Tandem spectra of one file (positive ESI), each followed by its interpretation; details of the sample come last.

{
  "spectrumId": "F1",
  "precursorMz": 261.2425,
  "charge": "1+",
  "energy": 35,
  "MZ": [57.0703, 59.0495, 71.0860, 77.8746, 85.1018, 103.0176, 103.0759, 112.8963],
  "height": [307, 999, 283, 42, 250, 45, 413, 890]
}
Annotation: Likely formula C15H32O3 ([M+H]+, ion C15H33O3+). Likely class: Organooxygen compounds. RT = 21.5 min.
Candidates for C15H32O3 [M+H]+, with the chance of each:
1-[2-(2-methoxyethoxy)ethoxy]decane, CCCCCCCCCCOCCOCCOC 0.45
other 0.55
Peak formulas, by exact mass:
m/z 57.0703 C4H9+
m/z 59.0495 C3H7O+
m/z 71.0860 C5H11+
m/z 85.1018 C6H13+
m/z 103.0759 C5H11O2+

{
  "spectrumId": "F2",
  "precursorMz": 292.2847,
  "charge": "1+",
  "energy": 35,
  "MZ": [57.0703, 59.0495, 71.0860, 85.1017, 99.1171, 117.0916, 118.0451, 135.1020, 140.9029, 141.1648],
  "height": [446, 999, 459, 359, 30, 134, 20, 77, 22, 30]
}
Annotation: Likely formula C16H34O3 ([M+NH4]+, ion C16H38NO3+). RT = 21.5 min.
Peak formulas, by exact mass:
m/z 57.0703 C4H9+
m/z 59.0495 C3H7O+
m/z 71.0860 C5H11+
m/z 85.1017 C6H13+
m/z 117.0916 C6H13O2+
m/z 135.1020 C6H15O3+

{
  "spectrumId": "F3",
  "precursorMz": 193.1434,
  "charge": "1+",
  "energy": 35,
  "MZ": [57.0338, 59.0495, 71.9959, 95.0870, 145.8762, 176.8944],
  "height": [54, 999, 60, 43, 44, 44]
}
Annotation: Likely formula C9H20O4 ([M+H]+, ion C9H21O4+). Likely class: Organooxygen compounds. RT = 21.5 min.
Candidates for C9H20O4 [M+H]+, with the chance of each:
2-[2-(2-hydroxypropoxy)propoxy]propan-1-ol, CC(O)COC(C)COC(C)CO 0.19
1-[2-(2-hydroxypropoxy)propoxy]propan-2-ol, CC(O)COCC(C)OCC(C)O 0.10
3-[3-(3-hydroxypropoxy)propoxy]propan-1-ol, OCCCOCCCOCCCO 0.07
other 0.64
Peak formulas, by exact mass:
m/z 57.0338 C3H5O+
m/z 59.0495 C3H7O+
m/z 95.0870 C7H11+

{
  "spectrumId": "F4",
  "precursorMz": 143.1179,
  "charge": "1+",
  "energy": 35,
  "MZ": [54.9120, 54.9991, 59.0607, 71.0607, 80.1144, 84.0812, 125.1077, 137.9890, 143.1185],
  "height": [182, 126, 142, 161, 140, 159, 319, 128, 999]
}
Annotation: Composition C7H15N2O+; not identified further. RT = 21.5 min.
Candidates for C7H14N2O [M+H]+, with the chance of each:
CN1C=NC(C)(CO)CC1 (in silico) 0.12
2,3-dimethyl-2,3-diazabicyclo[2.2.1]heptan-7-ol, CN1C2CCC(C2O)N1C 0.04
other 0.84
Peak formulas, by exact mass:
m/z 59.0607 C2H7N2+
m/z 71.0607 C3H7N2+
m/z 84.0812 C5H10N+
m/z 125.1077 C7H13N2+
m/z 143.1185 precursor

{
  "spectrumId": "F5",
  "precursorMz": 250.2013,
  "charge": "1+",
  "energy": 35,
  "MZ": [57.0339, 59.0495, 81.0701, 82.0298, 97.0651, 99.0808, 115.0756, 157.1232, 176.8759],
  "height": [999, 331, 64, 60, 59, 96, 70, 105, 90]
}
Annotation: Ion formula probably C12H28NO4+. RT = 21.5 min.
Peak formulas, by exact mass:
m/z 57.0339 C3H5O+
m/z 59.0495 C3H7O+
m/z 81.0701 C6H9+
m/z 97.0651 C6H9O+
m/z 99.0808 C6H11O+
m/z 115.0756 C6H11O2+
m/z 157.1232 C9H17O2+

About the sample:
Organism or sample type: Vibrio cholerae
Mass spectrometer: Thermo Fusion Orbitrap
Strain: N16961 background
Method: hilic pos
Material: bacterial cells
Run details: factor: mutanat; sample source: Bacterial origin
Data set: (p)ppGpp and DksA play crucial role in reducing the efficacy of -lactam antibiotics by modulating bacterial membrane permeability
